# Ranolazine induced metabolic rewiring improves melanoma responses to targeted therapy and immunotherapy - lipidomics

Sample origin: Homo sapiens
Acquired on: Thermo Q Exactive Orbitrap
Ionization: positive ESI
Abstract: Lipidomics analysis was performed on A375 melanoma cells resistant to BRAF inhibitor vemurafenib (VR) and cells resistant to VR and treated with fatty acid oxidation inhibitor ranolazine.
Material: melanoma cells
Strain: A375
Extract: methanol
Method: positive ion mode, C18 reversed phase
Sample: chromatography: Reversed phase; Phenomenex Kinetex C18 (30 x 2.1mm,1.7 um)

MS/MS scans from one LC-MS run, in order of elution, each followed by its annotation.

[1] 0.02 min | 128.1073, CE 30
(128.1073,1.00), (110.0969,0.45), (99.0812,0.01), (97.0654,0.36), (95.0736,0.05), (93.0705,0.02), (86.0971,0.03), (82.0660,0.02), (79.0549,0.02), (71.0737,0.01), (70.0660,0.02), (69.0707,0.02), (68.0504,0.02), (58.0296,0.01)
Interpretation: Likely formula C7H13NO ([M+H]+, ion C7H14NO+).
Peak assignments: 69.0707: C5H9+ loss of C2H5NO; 82.0660: C5H8N+ loss of C2H6O; 86.0971: C5H12N+ loss of C2H2O; 97.0654: C6H9O+ loss of CH5N; 110.0969: C7H12N+ loss of H2O; 128.1073: C7H14NO+ precursor
Ranked candidates for C7H13NO [M+H]+: 5-methyliminohexan-2-one, CN=C(C)CCC(C)=O: 21%; other: 79%

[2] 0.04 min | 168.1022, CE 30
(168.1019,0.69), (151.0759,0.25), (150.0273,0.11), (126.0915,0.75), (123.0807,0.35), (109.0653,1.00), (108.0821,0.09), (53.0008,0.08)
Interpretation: Likely formula C9H13NO2 ([M+H]+, ion C9H14NO2+).
Peak assignments: 108.0821: C7H10N+ loss of C2H4O2; 109.0653: C7H9O+ loss of C2H5NO; 123.0807: C8H11O+ loss of CH3NO; 126.0915: C7H12NO+ loss of C2H2O; 151.0759: C9H11O2+ loss of NH3; 168.1019: C9H14NO2+ precursor
Ranked candidates: Azaspirodecanedione, O=C1CC2(CCCC2)CC(=O)N1 as [M+H]+: 48%; p-Tolyl acetate, CC(=O)Oc1ccc(C)cc1 as [M+NH4]+: 12%; o-Tolyl acetate, CC(=O)Oc1ccccc1C as [M+NH4]+: 4%; other: 36%

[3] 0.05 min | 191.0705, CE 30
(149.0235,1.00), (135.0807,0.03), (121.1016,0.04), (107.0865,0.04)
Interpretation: Ion formula C11H11O3+; adduct and structure open.
Peak assignments: 107.0865: C8H11+ loss of C3O3; 149.0235: C8H5O3+ loss of C3H6
Ranked candidates for C11H12O4 [M+H-H2O]+: 2-propoxycarbonylbenzoic acid, CCCOC(=O)c1ccccc1C(=O)O: 18%; other: 82%

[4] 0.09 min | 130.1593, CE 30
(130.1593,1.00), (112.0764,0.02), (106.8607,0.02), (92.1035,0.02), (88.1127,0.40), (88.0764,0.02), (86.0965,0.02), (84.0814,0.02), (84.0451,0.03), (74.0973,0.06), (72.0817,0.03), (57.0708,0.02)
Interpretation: Ion formula C8H20N+; adduct and structure open.
Peak assignments: 57.0708: C4H9+ loss of C4H11N; 72.0817: C4H10N+ loss of C4H10; 74.0973: C4H12N+ loss of C4H8; 86.0965: C5H12N+ loss of C3H8; 88.1127: C5H14N+ loss of C3H6; 130.1593: C8H20N+ precursor

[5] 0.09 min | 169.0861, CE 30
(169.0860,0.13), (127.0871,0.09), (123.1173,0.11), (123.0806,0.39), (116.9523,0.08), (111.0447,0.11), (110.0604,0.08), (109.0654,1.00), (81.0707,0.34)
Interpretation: Likely formula C9H12O3 ([M+H]+, ion C9H13O3+).
Peak assignments: 81.0707: C6H9+ loss of C3H4O3; 109.0654: C7H9O+ loss of C2H4O2; 111.0447: C6H7O2+ loss of C3H6O; 123.0806: C8H11O+ loss of CH2O2; 169.0860: C9H13O3+ precursor
Ranked candidates for C9H12O3 [M+H]+: 3-methyl-2-(3-oxobutyl)-2H-furan-5-one, CC(=O)CCC1OC(=O)C=C1C: 40%; 3,5-dimethyl-5-(2-oxopropyl)furan-2-one, CC(=O)CC1(C)C=C(C)C(=O)O1: 10%; CC(=O)CCC1=C(C)COC1=O (in silico): 5%; other: 45%

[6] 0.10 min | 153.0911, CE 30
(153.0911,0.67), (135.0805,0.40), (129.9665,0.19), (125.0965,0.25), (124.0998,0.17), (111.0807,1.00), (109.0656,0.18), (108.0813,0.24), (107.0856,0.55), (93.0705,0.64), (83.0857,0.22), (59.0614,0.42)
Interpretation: Ion formula C9H13O2+; adduct and structure open.
Peak assignments: 83.0857: C6H11+ loss of C3H2O2; 93.0705: C7H9+ loss of C2H4O2; 107.0856: C8H11+ loss of CH2O2; 109.0656: C7H9O+ loss of C2H4O; 111.0807: C7H11O+ loss of C2H2O; 125.0965: C8H13O+ loss of CO; 135.0805: C9H11O+ loss of H2O; 153.0911: C9H13O2+ precursor

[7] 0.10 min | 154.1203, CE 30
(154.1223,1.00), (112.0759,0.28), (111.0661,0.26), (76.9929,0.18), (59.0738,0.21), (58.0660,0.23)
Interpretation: No confident match or formula.

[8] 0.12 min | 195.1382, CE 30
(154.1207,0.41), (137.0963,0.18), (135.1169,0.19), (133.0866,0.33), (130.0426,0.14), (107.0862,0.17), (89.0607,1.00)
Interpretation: Likely formula C12H18O2 ([M+H]+, ion C12H19O2+).
Peak assignments: 107.0862: C8H11+ loss of C4H8O2; 135.1169: C10H15+ loss of C2H4O2; 137.0963: C9H13O+ loss of C3H6O

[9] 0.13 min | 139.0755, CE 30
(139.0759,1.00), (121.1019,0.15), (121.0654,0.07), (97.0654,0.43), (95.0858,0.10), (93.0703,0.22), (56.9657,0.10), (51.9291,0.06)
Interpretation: Ion formula C8H11O2+; adduct and structure open.
Peak assignments: 93.0703: C7H9+ loss of CH2O2; 95.0858: C7H11+ loss of CO2; 97.0654: C6H9O+ loss of C2H2O; 121.0654: C8H9O+ loss of H2O; 139.0759: C8H11O2+ precursor
Ranked candidates for C8H10O2 [M+H]+: 2-Acetyl-3,5-dimethylfuran, CC(=O)c1oc(C)cc1C: 5%; 3-Acetyl-2,5-dimethylfuran, CC(=O)c1cc(C)oc1C: 5%; 1-(4,5-dimethylfuran-2-yl)ethanone, CC(=O)c1cc(C)c(C)o1: 4%; [(E)-hex-2-en-4-ynyl] acetate, CC#CC=CCOC(C)=O: 3%; other: 83%

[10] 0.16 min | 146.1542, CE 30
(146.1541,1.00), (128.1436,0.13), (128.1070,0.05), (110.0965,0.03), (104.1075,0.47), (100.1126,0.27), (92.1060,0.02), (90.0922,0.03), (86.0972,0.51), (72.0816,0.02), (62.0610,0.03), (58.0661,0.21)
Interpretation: Likely formula C8H19NO ([M+H]+, ion C8H20NO+).
Peak assignments: 58.0661: C3H8N+ loss of C5H12O; 62.0610: C2H8NO+ loss of C6H12; 86.0972: C5H12N+ loss of C3H8O; 90.0922: C4H12NO+ loss of C4H8; 100.1126: C6H14N+ loss of C2H6O; 104.1075: C5H14NO+ loss of C3H6; 128.1436: C8H18N+ loss of H2O; 146.1541: C8H20NO+ precursor
Ranked candidates for C8H19NO [M+H]+: N-ethyl-N-propylpropan-1-amine oxide, CCC[N+]([O-])(CC)CCC: 31%; CCCC[N+](C)([O-])CCC (in silico): 6%; other: 63%

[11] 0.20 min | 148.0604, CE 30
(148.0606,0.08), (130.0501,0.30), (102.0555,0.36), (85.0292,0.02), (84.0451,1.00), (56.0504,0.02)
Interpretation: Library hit: glutamic acid; C5H9NO4; [M+H]+; NC(CCC(=O)O)C(=O)O.
Peak assignments: 56.0504: C3H6N+ loss of C2H4O4; 84.0451: C4H6NO+ loss of CH2O2 + H2O; 85.0292: C4H5O2+ loss of CH5NO2; 102.0555: C4H8NO2+ loss of CH2O2; 130.0501: C5H8NO3+ loss of H2O; 148.0606: C5H10NO4+ precursor

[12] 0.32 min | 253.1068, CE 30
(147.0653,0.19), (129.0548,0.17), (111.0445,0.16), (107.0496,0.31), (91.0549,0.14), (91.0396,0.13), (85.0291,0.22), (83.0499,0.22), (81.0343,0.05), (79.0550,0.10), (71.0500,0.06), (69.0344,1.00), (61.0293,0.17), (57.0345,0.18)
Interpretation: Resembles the [M+H-H2O]+ spectrum of 4,6-O-Benzylidene-D-glucopyranose (OC1OC2COC(c3ccccc3)OC2C(O)C1O, m/z 251.0914); the precursor differs by +H2. Ion formula C13H17O5+. The formula is firmer than the structure.
Peak assignments: 57.0345: C3H5O+; 69.0344: C4H5O+; 71.0500: C4H7O+; 79.0550: C6H7+; 81.0343: C5H5O+; 83.0499: C5H7O+; 85.0291: C4H5O2+; 107.0496: C7H7O+; 111.0445: C6H7O2+; 129.0548: C6H9O3+

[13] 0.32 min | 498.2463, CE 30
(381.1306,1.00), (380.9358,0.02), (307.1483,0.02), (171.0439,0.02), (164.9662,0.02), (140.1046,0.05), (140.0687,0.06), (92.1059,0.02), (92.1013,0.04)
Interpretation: Unassigned.

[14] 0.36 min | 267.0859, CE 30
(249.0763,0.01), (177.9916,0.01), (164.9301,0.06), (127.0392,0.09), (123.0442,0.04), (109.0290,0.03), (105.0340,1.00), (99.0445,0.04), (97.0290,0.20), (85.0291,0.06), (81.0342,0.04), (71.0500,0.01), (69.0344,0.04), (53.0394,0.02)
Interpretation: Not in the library, but it fragments like 4,6-O-Benzylidene-D-glucopyranose (OC1OC2COC(c3ccccc3)OC2C(O)C1O) offset by -2.0157 = -H2. So [M+H]+ of C13H14O6. The link is tentative.
Peak assignments: 69.0344: C4H5O+; 81.0342: C5H5O+; 85.0291: C4H5O2+; 97.0290: C5H5O2+; 99.0445: C5H7O2+; 105.0340: C7H5O+; 127.0392: C6H7O3+; 249.0763: C13H13O5+ loss of H2O

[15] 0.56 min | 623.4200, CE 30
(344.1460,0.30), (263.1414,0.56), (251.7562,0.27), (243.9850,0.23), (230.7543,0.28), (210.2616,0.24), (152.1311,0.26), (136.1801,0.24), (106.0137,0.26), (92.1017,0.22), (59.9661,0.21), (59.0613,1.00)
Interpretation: No annotation.

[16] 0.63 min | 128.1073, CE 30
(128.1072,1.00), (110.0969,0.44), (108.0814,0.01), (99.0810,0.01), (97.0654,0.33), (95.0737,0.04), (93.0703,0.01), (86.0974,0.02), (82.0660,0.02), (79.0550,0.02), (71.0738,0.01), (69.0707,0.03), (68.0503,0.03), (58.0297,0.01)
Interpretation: Likely formula C7H13NO ([M+H]+, ion C7H14NO+).
Peak assignments: 68.0503: C4H6N+ loss of C3H8O; 69.0707: C5H9+ loss of C2H5NO; 86.0974: C5H12N+ loss of C2H2O; 97.0654: C6H9O+ loss of CH5N; 110.0969: C7H12N+ loss of H2O; 128.1072: C7H14NO+ precursor
Ranked candidates for C7H13NO [M+H]+: 5-methyliminohexan-2-one, CN=C(C)CCC(C)=O: 21%; other: 79%

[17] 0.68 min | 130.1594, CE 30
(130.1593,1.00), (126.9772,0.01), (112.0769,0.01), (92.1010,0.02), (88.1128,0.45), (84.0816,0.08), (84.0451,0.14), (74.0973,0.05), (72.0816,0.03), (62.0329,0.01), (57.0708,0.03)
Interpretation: Ion formula C8H20N+; adduct and structure open. Class: Organonitrogen compounds.
Peak assignments: 57.0708: C4H9+ loss of C4H11N; 72.0816: C4H10N+ loss of C4H10; 74.0973: C4H12N+ loss of C4H8; 88.1128: C5H14N+ loss of C3H6; 130.1593: C8H20N+ precursor

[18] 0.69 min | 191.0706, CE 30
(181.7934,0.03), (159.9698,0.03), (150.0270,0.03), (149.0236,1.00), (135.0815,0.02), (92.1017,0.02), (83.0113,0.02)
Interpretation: Ion formula C11H11O3+; adduct and structure open.
Peak assignments: 149.0236: C8H5O3+ loss of C3H6
Ranked candidates for C11H12O4 [M+H-H2O]+: 2-propoxycarbonylbenzoic acid, CCCOC(=O)c1ccccc1C(=O)O: 19%; other: 81%

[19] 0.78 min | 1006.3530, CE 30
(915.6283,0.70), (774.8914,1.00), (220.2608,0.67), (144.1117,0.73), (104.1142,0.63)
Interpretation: No annotation.

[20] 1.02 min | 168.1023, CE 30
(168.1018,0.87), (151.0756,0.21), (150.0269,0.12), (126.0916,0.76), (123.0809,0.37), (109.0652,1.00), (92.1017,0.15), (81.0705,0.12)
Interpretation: Likely formula C9H13NO2 ([M+H]+, ion C9H14NO2+).
Peak assignments: 81.0705: C6H9+ loss of C3H5NO2; 109.0652: C7H9O+ loss of C2H5NO; 123.0809: C8H11O+ loss of CH3NO; 126.0916: C7H12NO+ loss of C2H2O; 151.0756: C9H11O2+ loss of NH3; 168.1018: C9H14NO2+ precursor
Ranked candidates: Azaspirodecanedione, O=C1CC2(CCCC2)CC(=O)N1 as [M+H]+: 48%; p-Tolyl acetate, CC(=O)Oc1ccc(C)cc1 as [M+NH4]+: 12%; o-Tolyl acetate, CC(=O)Oc1ccccc1C as [M+NH4]+: 4%; other: 36%

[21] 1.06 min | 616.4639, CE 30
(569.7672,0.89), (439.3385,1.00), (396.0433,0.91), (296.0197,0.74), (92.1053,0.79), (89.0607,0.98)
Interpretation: Not annotated.

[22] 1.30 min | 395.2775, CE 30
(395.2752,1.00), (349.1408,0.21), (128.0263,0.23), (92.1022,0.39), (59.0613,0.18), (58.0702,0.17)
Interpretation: Unassigned.

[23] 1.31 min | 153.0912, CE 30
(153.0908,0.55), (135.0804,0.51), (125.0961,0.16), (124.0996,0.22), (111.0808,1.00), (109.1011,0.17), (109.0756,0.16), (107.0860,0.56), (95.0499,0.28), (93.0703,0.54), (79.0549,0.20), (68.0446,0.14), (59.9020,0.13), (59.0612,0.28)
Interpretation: Ion formula C9H13O2+; adduct and structure open.
Peak assignments: 79.0549: C6H7+ loss of C3H6O2; 93.0703: C7H9+ loss of C2H4O2; 95.0499: C6H7O+ loss of C3H6O; 107.0860: C8H11+ loss of CH2O2; 109.1011: C8H13+ loss of CO2; 111.0808: C7H11O+ loss of C2H2O; 125.0961: C8H13O+ loss of CO; 135.0804: C9H11O+ loss of H2O; 153.0908: C9H13O2+ precursor

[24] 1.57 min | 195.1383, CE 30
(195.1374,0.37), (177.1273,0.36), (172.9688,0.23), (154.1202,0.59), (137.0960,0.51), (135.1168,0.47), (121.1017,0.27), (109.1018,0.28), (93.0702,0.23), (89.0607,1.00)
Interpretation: Likely formula C12H18O2 ([M+H]+, ion C12H19O2+).
Peak assignments: 93.0702: C7H9+; 109.1018: C8H13+ loss of C4H6O2; 121.1017: C9H13+ loss of C3H6O2; 135.1168: C10H15+ loss of C2H4O2; 137.0960: C9H13O+ loss of C3H6O; 195.1374: C12H19O2+ precursor
Ranked candidates for C12H18O2 [M+H]+: C=C(C)C1CC=C(C)C(OC(C)=O)C1: 10%; other: 90%

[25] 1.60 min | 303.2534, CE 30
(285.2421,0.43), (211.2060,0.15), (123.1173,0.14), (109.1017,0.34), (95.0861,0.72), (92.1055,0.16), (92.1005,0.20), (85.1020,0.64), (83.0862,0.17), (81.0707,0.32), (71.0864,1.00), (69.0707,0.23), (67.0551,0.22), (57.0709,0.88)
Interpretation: C17H34O4, seen as [M+H]+: MG 14:0. Branching and the place of the chain on the backbone are not determined.
Peak assignments: 57.0709: C4H9+; 67.0551: C5H7+; 69.0707: C5H9+; 71.0864: C5H11+; 81.0707: C6H9+; 83.0862: C6H11+; 85.1020: C6H13+; 95.0861: C7H11+; 109.1017: C8H13+; 123.1173: C9H15+; 211.2060: C14H27O+ loss of C3H8O3

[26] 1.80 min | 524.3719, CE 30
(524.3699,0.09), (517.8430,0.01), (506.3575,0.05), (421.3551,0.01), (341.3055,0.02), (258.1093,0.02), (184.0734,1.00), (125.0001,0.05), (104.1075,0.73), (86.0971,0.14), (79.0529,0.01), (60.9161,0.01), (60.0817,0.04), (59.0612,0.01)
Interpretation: Lipid: LPC 18:0 (C26H54NO7P, [M+H]+). Branching and the place of the chain on the backbone are not determined.
Peak assignments: 86.0971: C5H12N+; 104.1075: C5H14NO+; 125.0001: C2H6O4P+; 184.0734: C5H15NO4P+; 524.3699: C26H55NO7P+ precursor

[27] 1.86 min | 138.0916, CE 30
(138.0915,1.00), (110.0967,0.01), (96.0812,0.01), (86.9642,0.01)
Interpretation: Ion formula C8H12NO+; adduct and structure open.
Peak assignments: 96.0812: C6H10N+ loss of C2H2O; 110.0967: C7H12N+ loss of CO; 138.0915: C8H12NO+ precursor
Ranked candidates for C8H11NO [M+H]+: 1-(1-azacyclohepta-4,5-dien-1-yl)ethanone, CC(=O)N1CC=C=CCC1: 8%; 4,5-dimethyl-1,3-dihydroazepin-2-one, CC1=C(C)CC(=O)NC=C1: 4%; 6-prop-2-enyl-3,4-dihydro-1H-pyridin-2-one, C=CCC1=CCCC(=O)N1: 3%; other: 85%

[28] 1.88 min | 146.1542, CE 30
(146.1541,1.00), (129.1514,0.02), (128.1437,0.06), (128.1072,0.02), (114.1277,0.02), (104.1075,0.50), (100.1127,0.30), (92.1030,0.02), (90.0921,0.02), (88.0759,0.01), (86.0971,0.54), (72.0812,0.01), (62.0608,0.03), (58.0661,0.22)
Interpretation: Likely formula C8H19NO ([M+H]+, ion C8H20NO+). Class: Organonitrogen compounds.
Peak assignments: 58.0661: C3H8N+ loss of C5H12O; 62.0608: C2H8NO+ loss of C6H12; 86.0971: C5H12N+ loss of C3H8O; 90.0921: C4H12NO+ loss of C4H8; 100.1127: C6H14N+ loss of C2H6O; 104.1075: C5H14NO+ loss of C3H6; 128.1437: C8H18N+ loss of H2O; 146.1541: C8H20NO+ precursor
Ranked candidates for C8H19NO [M+H]+: N-ethyl-N-propylpropan-1-amine oxide, CCC[N+]([O-])(CC)CCC: 31%; CCCC[N+](C)([O-])CCC (in silico): 6%; other: 63%

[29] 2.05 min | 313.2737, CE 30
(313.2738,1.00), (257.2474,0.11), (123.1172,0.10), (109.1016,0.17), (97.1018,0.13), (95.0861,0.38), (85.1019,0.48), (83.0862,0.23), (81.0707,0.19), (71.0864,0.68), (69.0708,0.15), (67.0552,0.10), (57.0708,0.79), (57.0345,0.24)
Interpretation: Ion formula C19H37O3+; adduct and structure open.
Peak assignments: 57.0345: C3H5O+; 57.0708: C4H9+; 67.0552: C5H7+; 69.0708: C5H9+; 71.0864: C5H11+; 81.0707: C6H9+; 83.0862: C6H11+; 85.1019: C6H13+; 95.0861: C7H11+; 97.1018: C7H13+; 109.1016: C8H13+; 123.1172: C9H15+; 313.2738: C19H37O3+ precursor

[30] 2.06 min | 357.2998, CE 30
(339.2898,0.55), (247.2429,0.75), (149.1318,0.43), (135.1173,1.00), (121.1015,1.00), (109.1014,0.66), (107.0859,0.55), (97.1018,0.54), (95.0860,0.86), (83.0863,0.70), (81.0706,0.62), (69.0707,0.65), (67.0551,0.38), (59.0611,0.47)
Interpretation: Lipid MG 18:1 (C21H40O4, [M+H]+); chains and positions are not fixed.
Peak assignments: 67.0551: C5H7+; 69.0707: C5H9+; 81.0706: C6H9+; 83.0863: C6H11+; 95.0860: C7H11+; 97.1018: C7H13+; 107.0859: C8H11+; 109.1014: C8H13+; 121.1015: C9H13+; 135.1173: C10H15+; 247.2429: C18H31+; 339.2898: C21H39O3+ loss of H2O

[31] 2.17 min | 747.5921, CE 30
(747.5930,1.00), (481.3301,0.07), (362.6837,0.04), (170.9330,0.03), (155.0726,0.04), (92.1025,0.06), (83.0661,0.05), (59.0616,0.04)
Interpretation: No confident match or formula.

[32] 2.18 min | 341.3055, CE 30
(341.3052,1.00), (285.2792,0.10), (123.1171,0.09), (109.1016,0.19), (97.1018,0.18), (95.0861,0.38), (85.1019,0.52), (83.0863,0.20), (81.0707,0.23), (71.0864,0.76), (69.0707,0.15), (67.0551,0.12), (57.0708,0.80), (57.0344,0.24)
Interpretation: Ion formula C21H41O3+; adduct and structure open. Class: Glycerolipids.
Peak assignments: 57.0344: C3H5O+; 57.0708: C4H9+; 67.0551: C5H7+; 69.0707: C5H9+; 71.0864: C5H11+; 81.0707: C6H9+; 83.0863: C6H11+; 85.1019: C6H13+; 95.0861: C7H11+; 97.1018: C7H13+; 109.1016: C8H13+; 123.1171: C9H15+; 285.2792: C18H37O2+ loss of C3H4O; 341.3052: C21H41O3+ precursor

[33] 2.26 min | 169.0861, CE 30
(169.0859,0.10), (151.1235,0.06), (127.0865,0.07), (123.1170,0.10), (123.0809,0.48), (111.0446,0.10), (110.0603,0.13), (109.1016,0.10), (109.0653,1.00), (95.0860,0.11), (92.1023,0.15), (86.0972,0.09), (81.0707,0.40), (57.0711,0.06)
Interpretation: Ion formula C9H13O3+; adduct and structure open.
Peak assignments: 57.0711: C4H9+; 81.0707: C6H9+ loss of C3H4O3; 95.0860: C7H11+ loss of C2H2O3; 109.0653: C7H9O+ loss of C2H4O2; 111.0446: C6H7O2+ loss of C3H6O; 123.0809: C8H11O+ loss of CH2O2; 169.0859: C9H13O3+ precursor
